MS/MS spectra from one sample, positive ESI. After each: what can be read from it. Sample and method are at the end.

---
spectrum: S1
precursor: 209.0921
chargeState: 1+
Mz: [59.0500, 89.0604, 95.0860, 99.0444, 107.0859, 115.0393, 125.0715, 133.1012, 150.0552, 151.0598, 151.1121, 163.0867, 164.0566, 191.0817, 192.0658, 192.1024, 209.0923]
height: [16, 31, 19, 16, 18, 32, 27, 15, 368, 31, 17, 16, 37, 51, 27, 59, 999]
ion: ["C3H7O+", "C4H9O2+", "C7H11+", "C5H7O2+", "C8H11+", "C5H7O3+", "C6H9N2O+", null, "C8H8NO2+", null, null, "C9H11N2O+", null, "C10H11N2O2+", "C10H10NO3+", null, "precursor"]
Composition C10H13N2O3+; not identified further. (p = 0.99). RT 4.0 min.

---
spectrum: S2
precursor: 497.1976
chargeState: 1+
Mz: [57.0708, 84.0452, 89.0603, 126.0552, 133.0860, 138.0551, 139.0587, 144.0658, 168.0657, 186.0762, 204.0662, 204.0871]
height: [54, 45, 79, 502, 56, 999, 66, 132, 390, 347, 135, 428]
ion: [null, "C4H6NO+", null, "C6H8NO2+", null, "C7H8NO2+", null, "C6H10NO3+", "C8H10NO3+", "C8H12NO4+", null, "C8H14NO5+ HexNAc oxonium"]
C19H32N2O13, seen as [M+H]+. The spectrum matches (NAG)(NAM)-None, CC(=O)NC1C(OC2C(CO)OC(O)C(NC(C)=O)C2OC(C)C(=O)O)OC(CO)C(O)C1O (MSI level 2). RT 3.8 min.

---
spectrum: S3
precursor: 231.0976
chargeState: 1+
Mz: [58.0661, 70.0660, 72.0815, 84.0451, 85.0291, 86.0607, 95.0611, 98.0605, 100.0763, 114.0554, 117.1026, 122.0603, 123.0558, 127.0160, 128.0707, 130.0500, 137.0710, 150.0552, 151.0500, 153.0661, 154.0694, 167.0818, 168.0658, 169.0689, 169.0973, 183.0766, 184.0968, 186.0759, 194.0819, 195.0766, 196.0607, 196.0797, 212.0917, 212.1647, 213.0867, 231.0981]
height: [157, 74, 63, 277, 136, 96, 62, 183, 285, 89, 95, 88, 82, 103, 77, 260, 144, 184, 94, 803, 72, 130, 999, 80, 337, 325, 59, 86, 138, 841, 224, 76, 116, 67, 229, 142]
ion: ["C3H8N+", "C4H8N+", "C4H10N+", "C4H6NO+", "C4H5O2+", "C4H8NO+", "C5H7N2+", "C5H8NO+", "C5H10NO+", "C5H8NO2+", "C5H13N2O+", "C7H8NO+", "C6H7N2O+", null, "C6H10NO2+", "C5H8NO3+", "C7H9N2O+", "C8H8NO2+", "C7H7N2O2+", "C7H9N2O2+", null, "C8H11N2O2+", "C8H10NO3+", null, "C8H13N2O2+", "C8H11N2O3+", null, "C8H12NO4+", null, "C9H11N2O3+", "C9H10NO4+", null, null, null, "C9H13N2O4+", "precursor"]
Composition C9H15N2O5+; not identified further. (p = 0.99). RT 3.8 min.

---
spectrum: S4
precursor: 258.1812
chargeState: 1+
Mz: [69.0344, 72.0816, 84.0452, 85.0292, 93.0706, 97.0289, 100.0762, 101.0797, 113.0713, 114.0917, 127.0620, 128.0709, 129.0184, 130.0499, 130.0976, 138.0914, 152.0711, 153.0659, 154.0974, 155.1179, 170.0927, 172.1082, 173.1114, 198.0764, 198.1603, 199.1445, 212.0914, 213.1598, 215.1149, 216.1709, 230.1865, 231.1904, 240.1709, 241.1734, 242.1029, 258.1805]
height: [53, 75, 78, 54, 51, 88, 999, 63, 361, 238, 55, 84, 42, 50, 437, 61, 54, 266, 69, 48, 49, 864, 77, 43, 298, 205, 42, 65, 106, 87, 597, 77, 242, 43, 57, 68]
ion: ["C4H5O+", "C4H10N+", "C4H6NO+", "C4H5O2+", "C7H9+", "C5H5O2+", "C5H10NO+", null, "C5H9N2O+", "C6H12NO+", null, "C6H10NO2+", null, "C5H8NO3+", "C5H12N3O+", "C8H12NO+", null, null, "C7H12N3O+", "C8H15N2O+", "C7H12N3O2+", "C7H14N3O2+", null, null, "C10H20N3O+", "C10H19N2O2+", null, "C11H21N2O2+", null, "C10H22N3O2+", "C11H24N3O2+", null, "C12H22N3O2+", null, null, "precursor"]
C12H24N3O3+; most likely C12H23N3O3 as [M+H]+. No structure assigned. (p = 0.86). RT 4.0 min.
Candidates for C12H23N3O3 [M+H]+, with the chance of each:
CC(=O)NCCCCN(C=O)CCCNC(C)=O (in silico) 0.07
CC(=O)NCCCCNCCCNC(=O)C(C)=O (in silico) 0.05
not listed 0.88

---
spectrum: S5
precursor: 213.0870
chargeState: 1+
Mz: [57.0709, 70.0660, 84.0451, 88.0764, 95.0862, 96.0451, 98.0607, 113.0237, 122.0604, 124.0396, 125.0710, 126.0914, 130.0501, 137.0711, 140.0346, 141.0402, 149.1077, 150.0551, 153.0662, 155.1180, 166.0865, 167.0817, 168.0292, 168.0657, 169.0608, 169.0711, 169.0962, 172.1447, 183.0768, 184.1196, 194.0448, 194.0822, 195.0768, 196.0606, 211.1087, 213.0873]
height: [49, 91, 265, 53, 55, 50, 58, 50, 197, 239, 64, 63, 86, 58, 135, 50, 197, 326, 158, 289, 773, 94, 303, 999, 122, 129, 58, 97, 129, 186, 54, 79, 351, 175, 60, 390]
ion: ["C4H9+", "C4H8N+", "C4H6NO+", "C4H10NO+", "C7H11+", "C5H6NO+", "C5H8NO+", "C5H5O3+", "C7H8NO+", "C6H6NO2+", "C6H9N2O+", "C7H12NO+", "C5H8NO3+", "C7H9N2O+", "C6H6NO3+", null, null, "C8H8NO2+", "C7H9N2O2+", null, null, "C8H11N2O2+", "C7H6NO4+", "C8H10NO3+", "C7H9N2O3+", null, null, null, "C8H11N2O3+", null, null, null, "C9H11N2O3+", "C9H10NO4+", null, "precursor"]
Composition C9H13N2O4+; not identified further. (p = 1.00). RT 3.8 min.

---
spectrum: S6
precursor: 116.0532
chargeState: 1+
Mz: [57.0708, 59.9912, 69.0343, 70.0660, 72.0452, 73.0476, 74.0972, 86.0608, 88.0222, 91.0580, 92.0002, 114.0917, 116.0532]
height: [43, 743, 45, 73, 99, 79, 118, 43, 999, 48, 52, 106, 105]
ion: ["C4H9+", "CH2NS+", null, "C4H8N+", null, null, null, null, "C3H6NS+", null, null, null, "precursor"]
Composition C5H10NS+; not identified further. Possibly formed in the source. (p = 0.98). RT 3.8 min.

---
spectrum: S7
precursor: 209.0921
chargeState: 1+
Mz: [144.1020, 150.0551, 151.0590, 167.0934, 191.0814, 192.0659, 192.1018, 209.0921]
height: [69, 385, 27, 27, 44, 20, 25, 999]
ion: [null, "C8H8NO2+", null, null, "C10H11N2O2+", "C10H10NO3+", null, "precursor"]
Composition C10H13N2O3+; not identified further. (p = 0.99). RT 3.8 min.

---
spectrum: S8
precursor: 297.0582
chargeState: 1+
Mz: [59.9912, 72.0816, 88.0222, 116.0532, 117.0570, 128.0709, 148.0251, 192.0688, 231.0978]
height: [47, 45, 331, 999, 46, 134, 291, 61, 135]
Unknown. RT 3.9 min.

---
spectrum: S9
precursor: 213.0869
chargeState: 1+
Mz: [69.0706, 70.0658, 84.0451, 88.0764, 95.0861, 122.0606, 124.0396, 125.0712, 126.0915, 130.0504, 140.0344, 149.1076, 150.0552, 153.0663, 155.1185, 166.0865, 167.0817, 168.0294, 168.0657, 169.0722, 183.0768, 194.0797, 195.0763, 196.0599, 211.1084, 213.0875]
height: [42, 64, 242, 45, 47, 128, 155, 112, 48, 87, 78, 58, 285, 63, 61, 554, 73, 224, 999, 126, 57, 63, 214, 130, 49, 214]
ion: ["C5H9+", "C4H8N+", "C4H6NO+", "C4H10NO+", "C7H11+", "C7H8NO+", "C6H6NO2+", "C6H9N2O+", "C7H12NO+", "C5H8NO3+", "C6H6NO3+", null, "C8H8NO2+", "C7H9N2O2+", null, null, "C8H11N2O2+", "C7H6NO4+", "C8H10NO3+", null, "C8H11N2O3+", null, "C9H11N2O3+", null, null, "precursor"]
Composition C9H13N2O4+; not identified further. (p = 1.00). RT 4.0 min.

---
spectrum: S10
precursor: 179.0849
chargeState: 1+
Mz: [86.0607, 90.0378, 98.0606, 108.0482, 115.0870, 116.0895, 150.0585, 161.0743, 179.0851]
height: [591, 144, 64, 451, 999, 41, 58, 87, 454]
ion: ["C4H8NO+", "C3H8NS+", "C5H8NO+", "C3H10NOS+", "C5H11N2O+", null, "C5H12NO2S+", "C6H13N2OS+", "precursor"]
C6H15N2O2S+; most likely C6H14N2O2S as [M+H]+. No structure assigned. (p = 0.99). RT 4.0 min.
Candidates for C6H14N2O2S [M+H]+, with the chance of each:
3-amino-N-(2-methylsulfinylethyl)propanamide, C[S+]([O-])CCNC(=O)CCN (in silico) 0.19
not listed 0.81

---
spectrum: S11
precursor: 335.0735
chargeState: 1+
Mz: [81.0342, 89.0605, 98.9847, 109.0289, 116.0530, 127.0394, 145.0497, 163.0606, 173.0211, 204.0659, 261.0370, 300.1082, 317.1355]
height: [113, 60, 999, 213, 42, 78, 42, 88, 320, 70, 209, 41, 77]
ion: ["C5H5O+", "C4H9O2+", "H4O4P+", "C6H5O2+", null, "C6H7O3+", "C6H9O4+", "C6H11O5+", "C3H10O6P+", null, "C6H14O9P+", null, null]
C9H20O11P+; most likely C9H19O11P as [M+H]+. No structure assigned. (p = 0.95). RT 3.9 min.
Candidates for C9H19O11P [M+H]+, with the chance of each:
Glycerylphosphoinositol, O=P(O)(OCC(O)CO)OC1C(O)C(O)C(O)C(O)C1O 0.22
O=P(O)(OCC(O)CO)OC1OC(CO)C(O)C(O)C1O 0.04
O=P(O)(OC(CO)CO)OC1C(O)C(O)C(O)C(O)C1O (in silico) 0.03
not listed 0.71

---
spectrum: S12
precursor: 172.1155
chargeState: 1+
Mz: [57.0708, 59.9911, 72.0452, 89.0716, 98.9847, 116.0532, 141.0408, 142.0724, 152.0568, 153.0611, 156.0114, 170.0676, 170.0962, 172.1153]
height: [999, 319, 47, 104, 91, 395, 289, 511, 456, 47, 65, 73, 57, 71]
ion: ["C4H9+", "CH2NS+", null, null, null, "C5H10NS+", null, null, null, null, null, null, null, "precursor"]
C9H18NS+; most likely C9H17NS as [M+H]+. No structure assigned. (p = 0.92). RT 3.8 min.
Candidates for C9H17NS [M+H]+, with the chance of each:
CC(C)CCCCCN=C=S (in silico) 0.15
1-isothiocyanato-2,4,4-trimethylpentane, CC(CN=C=S)CC(C)(C)C 0.09
2-isothiocyanato-2,4,4-trimethylpentane, CC(C)(C)CC(C)(C)N=C=S 0.07
not listed 0.69

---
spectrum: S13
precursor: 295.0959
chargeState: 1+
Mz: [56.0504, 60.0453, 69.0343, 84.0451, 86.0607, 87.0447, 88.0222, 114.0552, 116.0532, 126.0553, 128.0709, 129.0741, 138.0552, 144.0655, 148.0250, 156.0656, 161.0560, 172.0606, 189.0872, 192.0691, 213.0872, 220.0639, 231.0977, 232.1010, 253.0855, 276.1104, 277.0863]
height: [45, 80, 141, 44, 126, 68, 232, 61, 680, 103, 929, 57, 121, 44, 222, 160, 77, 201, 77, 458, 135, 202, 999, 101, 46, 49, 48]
ion: ["C3H6N+", "C2H6NO+", "C4H5O+", "C4H6NO+", "C4H8NO+", "C4H7O2+", "C3H6NS+", "C5H8NO2+", "C5H10NS+", "C6H8NO2+", "C6H10NO2+", null, "C7H8NO2+", "C6H10NO3+", "C4H6NO5+", "C7H10NO3+", "C5H9N2O4+", "C7H10NO4+", "C7H13N2O4+", "C7H14NO3S+", "C9H13N2O4+", "C8H14NO4S+", "C9H15N2O5+", null, "C8H17N2O5S+", null, "C10H17N2O5S+"]
C10H19N2O6S+; most likely C10H18N2O6S as [M+H]+. No structure assigned. (p = 0.96). RT 3.7 min.

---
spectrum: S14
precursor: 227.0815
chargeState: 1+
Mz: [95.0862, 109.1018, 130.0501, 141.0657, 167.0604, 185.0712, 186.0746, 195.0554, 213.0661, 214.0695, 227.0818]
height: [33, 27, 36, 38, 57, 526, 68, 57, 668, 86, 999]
ion: [null, null, null, null, "C11H7N2+", "C11H9N2O+", null, "C12H7N2O+", "C12H9N2O2+", null, "precursor"]
C13H11N2O2+; most likely C13H10N2O2 as [M+H]+. No structure assigned. (p = 0.99). RT 4.0 min.
Candidates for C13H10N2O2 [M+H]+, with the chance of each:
COC(=O)c1nccc2c1[nH]c1ccccc12 0.16
COC(=O)c1cc2c3ccccc3nc-2c[nH]1 (in silico) 0.09
not listed 0.75

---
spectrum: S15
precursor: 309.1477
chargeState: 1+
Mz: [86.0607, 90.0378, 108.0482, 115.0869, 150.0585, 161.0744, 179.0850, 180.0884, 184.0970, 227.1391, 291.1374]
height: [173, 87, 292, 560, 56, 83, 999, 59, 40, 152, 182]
ion: ["C4H8NO+", "C3H8NS+", "C3H10NOS+", "C5H11N2O+", "C5H12NO2S+", "C6H13N2OS+", "C6H15N2O2S+", null, "C9H14NO3+", "C11H19N2O3+", "C12H23N2O4S+"]
C12H25N2O5S+; most likely C12H24N2O5S as [M+H]+. No structure assigned. (p = 1.00). RT 3.9 min.

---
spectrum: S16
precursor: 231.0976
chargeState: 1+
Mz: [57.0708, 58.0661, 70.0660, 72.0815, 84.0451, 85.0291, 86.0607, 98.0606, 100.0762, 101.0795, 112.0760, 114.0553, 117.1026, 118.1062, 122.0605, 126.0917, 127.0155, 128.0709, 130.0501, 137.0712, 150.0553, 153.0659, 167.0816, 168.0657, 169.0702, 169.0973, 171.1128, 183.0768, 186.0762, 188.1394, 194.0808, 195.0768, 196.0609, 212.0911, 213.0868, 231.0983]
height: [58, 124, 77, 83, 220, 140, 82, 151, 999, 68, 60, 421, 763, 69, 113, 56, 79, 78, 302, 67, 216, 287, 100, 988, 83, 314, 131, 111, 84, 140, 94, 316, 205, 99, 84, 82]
ion: ["C4H9+", "C3H8N+", "C4H8N+", "C4H10N+", "C4H6NO+", "C4H5O2+", "C4H8NO+", "C5H8NO+", "C5H10NO+", null, "C6H10NO+", "C5H8NO2+", "C5H13N2O+", null, "C7H8NO+", "C7H12NO+", null, "C6H10NO2+", "C5H8NO3+", "C7H9N2O+", "C8H8NO2+", "C7H9N2O2+", "C8H11N2O2+", "C8H10NO3+", null, "C8H13N2O2+", null, "C8H11N2O3+", "C8H12NO4+", null, null, "C9H11N2O3+", "C9H10NO4+", null, "C9H13N2O4+", "precursor"]
C9H15N2O5+; most likely C9H14N2O5 as [M+H]+. No structure assigned. Likely class: Carboxylic acids and derivatives. (p = 0.80). RT 4.0 min.

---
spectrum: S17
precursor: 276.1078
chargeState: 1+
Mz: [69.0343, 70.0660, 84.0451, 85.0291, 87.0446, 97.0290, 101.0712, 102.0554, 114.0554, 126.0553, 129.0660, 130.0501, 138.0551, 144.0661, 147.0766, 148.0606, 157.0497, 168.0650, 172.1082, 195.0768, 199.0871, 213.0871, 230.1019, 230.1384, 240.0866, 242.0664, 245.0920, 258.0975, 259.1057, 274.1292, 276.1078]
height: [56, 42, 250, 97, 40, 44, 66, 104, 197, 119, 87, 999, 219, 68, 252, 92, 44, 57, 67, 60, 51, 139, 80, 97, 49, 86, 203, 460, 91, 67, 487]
ion: ["C4H5O+", "C4H8N+", "C4H6NO+", "C4H5O2+", "C4H7O2+", "C5H5O2+", null, "C4H8NO2+", "C5H8NO2+", "C6H8NO2+", null, "C5H8NO3+", "C7H8NO2+", "C6H10NO3+", null, "C5H10NO4+", "C7H9O4+", "C8H10NO3+", null, null, null, null, null, null, "C11H14NO5+", "C10H12NO6+", null, "C11H16NO6+", null, null, "precursor"]
Composition C11H18NO7+; not identified further. Likely class: Carboxylic acids and derivatives. (p = 0.98). RT 3.7 min.

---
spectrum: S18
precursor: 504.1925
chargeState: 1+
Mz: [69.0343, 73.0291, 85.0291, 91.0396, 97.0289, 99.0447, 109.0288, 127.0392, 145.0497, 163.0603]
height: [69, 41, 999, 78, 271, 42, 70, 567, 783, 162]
ion: ["C4H5O+", "C3H5O2+", "C4H5O2+", "C3H7O3+", "C5H5O2+", "C5H7O2+", "C6H5O2+", "C6H7O3+", "C6H9O4+", "C6H11O5+"]
C18H34NO15+; most likely C18H30O15 as [M+NH4]+. No structure assigned. (p = 0.98). RT 3.9 min.

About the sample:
Organism or sample type: Streptomyces nojiriensis
Mass spectrometer: Q Exactive HF
Study design: Culture extracts of Streptomyces nojiriensis JCM 3382 were profiled by LC-MS/MS and GNPS molecular networking to detect secondary metabolites such as nojirimycin, tambromycins, setomimycin and linearmycins. The three runs are replicate extracts of one strain with no comparison groups.
Strain: JCM 3382
Genotype: wild type
Genome: CP071139
Material: culture extract
Project: LC-MS/MS analaysis of Streptomyces nojiriensis JCM 3382 for secondary metabolite screening
